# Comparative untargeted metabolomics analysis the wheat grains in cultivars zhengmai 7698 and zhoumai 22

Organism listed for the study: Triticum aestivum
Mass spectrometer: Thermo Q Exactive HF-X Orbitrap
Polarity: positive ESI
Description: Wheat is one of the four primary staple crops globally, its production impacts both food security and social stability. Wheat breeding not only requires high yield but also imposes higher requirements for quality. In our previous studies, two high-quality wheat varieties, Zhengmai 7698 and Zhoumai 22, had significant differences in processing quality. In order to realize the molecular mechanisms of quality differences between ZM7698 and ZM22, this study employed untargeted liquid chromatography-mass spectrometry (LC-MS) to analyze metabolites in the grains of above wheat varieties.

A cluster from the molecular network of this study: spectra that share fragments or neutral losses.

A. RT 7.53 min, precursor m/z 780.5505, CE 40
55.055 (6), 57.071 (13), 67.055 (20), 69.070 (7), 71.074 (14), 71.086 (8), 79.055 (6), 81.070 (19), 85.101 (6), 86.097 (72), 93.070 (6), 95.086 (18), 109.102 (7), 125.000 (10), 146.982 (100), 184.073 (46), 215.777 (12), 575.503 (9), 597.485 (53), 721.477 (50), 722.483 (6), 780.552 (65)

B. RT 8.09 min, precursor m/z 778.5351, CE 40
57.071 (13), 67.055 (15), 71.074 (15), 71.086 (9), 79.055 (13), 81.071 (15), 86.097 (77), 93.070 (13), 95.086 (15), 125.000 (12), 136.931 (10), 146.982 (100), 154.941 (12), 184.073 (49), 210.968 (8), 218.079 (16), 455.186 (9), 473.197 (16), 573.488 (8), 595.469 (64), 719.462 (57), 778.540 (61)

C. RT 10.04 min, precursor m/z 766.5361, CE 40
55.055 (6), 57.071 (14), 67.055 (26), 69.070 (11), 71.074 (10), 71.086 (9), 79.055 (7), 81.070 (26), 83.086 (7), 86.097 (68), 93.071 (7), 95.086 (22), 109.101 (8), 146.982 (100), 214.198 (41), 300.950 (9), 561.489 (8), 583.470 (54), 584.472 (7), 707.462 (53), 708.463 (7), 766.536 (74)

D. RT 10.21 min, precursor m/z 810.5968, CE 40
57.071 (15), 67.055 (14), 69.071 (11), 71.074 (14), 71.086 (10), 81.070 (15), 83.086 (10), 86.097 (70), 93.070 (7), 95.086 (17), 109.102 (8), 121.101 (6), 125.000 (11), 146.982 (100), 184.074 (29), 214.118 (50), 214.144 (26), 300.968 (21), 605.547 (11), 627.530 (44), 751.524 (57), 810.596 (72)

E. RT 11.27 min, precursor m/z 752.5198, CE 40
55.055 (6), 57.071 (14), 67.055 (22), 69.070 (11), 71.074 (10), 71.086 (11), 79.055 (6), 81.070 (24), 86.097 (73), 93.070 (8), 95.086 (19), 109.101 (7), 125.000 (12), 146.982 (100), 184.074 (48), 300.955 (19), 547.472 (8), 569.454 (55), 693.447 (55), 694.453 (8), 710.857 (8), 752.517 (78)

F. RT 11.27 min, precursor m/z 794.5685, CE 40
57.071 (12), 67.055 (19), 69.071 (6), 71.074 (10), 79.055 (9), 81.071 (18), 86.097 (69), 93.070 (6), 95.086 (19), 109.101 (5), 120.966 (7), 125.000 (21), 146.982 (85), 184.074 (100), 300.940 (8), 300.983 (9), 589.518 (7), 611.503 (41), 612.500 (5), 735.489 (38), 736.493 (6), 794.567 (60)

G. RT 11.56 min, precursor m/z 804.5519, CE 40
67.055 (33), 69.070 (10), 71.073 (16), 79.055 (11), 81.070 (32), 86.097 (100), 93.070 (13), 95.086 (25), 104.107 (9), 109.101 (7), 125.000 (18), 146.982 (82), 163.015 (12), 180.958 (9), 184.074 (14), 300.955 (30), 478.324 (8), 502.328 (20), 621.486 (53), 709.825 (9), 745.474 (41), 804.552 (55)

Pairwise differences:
A vs B: delta m/z 2.015, +H2
A vs E: delta m/z 28.031, +C2H4
D vs A: delta m/z 30.046, +C2H6
C vs E: delta m/z 14.016, +CH2
F vs E: delta m/z 42.049, +C3H6
G vs E: delta m/z 52.032, +C4H4

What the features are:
B: C42H78NNaO8P+; most likely C42H78NO8P as [M+Na]+. No structure assigned. Class: Glycerophospholipids.
A: Composition C42H80NNaO8P+; not identified further. Class: Glycerophospholipids.
E: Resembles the [M+Na]+ spectrum of PC 34:1 (m/z 782.5670); the precursor differs by -C2H6. So [M+Na]+ of C40H76NO8P. The formula is firmer than the structure.
D: Lipid PC 36:1 (C44H86NO8P, [M+Na]+); chains and positions are not fixed. Another ion of the same compound would help confirm this.
C: C41H78NNaO8P+; most likely C41H78NO8P as [M+Na]+. No structure assigned. Class: Glycerophospholipids.
F: Composition C43H82NNaO8P+; not identified further. Class: Glycerophospholipids. Another ion of the same compound would help confirm this.
G: C44H80NNaO8P+; most likely C44H80NO8P as [M+Na]+. No structure assigned. Class: Glycerophospholipids.
